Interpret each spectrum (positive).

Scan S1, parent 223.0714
70.0655(0.138) <C4H8N+>
72.0811(0.144)
80.0496(0.133) <C5H6N+>
84.0809(0.247)
86.0966(0.260)
87.0441(0.103) <C4H7O2+>
108.0444(1.000) <C6H6NO+>
129.1021(0.115)
130.0863(0.139)
138.0551(0.062) <C7H8NO2+ (C3H3NO2 lost)>
147.1127(0.110)
150.0910(0.111)
155.9749(0.109)
160.0396(0.082) <C9H6NO2+ (CH5NO2 lost)>
162.0551(0.088) <C9H8NO2+ (CH3NO2 lost)>
173.1284(0.097)
177.9565(0.063)
178.0500(0.404) <C9H8NO3+ (CH3NO lost)>
178.0725(0.158)
200.9726(0.077)
205.0974(0.474)
206.0450(0.461) <C10H8NO4+ (NH3 lost)>
What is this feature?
The ion is C10H11N2O4+. tR 0.4 min.

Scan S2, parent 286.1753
70.0655(1.000) <C4H8N+>
72.0811(0.429) <C4H10N+>
84.0446(0.070) <C4H6NO+>
84.0809(0.392) <C5H10N+>
86.0966(0.225) <C5H12N+>
98.0599(0.115) <C5H8NO+>
110.0715(0.086) <C5H8N3+>
112.0759(0.069) <C6H10NO+>
114.0663(0.302) <C4H8N3O+>
116.0707(0.309) <C5H10NO2+>
124.0756(0.136) <C7H10NO+>
129.1023(0.119) <C6H13N2O+>
130.0864(0.091) <C6H12NO2+>
132.0770(0.089) <C4H10N3O2+>
142.0864(0.153) <C7H12NO2+>
152.0570(0.104)
153.0410(0.428)
169.1338(0.265) <C9H17N2O+>
187.1078(0.522) <C8H15N2O3+ (C5H9NO lost)>
197.1286(0.163) <C10H17N2O2+ (C3H7NO2 lost)>
215.1395(0.070) <C10H19N2O3+ (C3H5NO lost)>
286.1764(0.211) <C13H24N3O4+ (precursor)>
What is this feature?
Ion C13H24N3O4+, likely [M+H]+ of C13H23N3O4; structure open. tR 0.4 min.

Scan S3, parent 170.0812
70.0654(0.175) <C4H8N+>
74.0716(0.265)
84.0446(0.159) <C4H6NO+ (C4H6O2 lost)>
86.0965(0.180) <C5H12N+ (C3O3 lost)>
88.9525(0.186)
89.0709(0.151)
97.0648(0.159) <C6H9O+ (C2H3NO2 lost)>
98.0602(0.137) <C5H8NO+ (C3H4O2 lost)>
100.0755(0.137) <C5H10NO+ (C3H2O2 lost)>
110.0603(0.334) <C6H8NO+ (C2H4O2 lost)>
110.0714(0.340)
117.0548(0.216) <C5H9O3+ (C3H3N lost)>
124.0758(0.402) <C7H10NO+ (CH2O2 lost)>
125.0710(0.391)
126.0553(0.174) <C6H8NO2+ (C2H4O lost)>
128.0703(0.135) <C6H10NO2+ (C2H2O lost)>
142.1226(0.435)
146.9933(0.173)
151.0864(0.185)
152.0706(0.753) <C8H10NO2+ (H2O lost)>
153.0655(0.526)
170.0814(1.000) <C8H12NO3+ (precursor)>
Identity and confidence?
The ion is C8H12NO3+. tR 0.4 min.
Chance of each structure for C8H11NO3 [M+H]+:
pyridoxine, Cc1ncc(CO)c(CO)c1O (0.07)
3-acetyl-2-methyl-4-(methylamino)-2H-furan-5-one, CNC1=C(C(C)=O)C(C)OC1=O (0.06)
other (0.87)
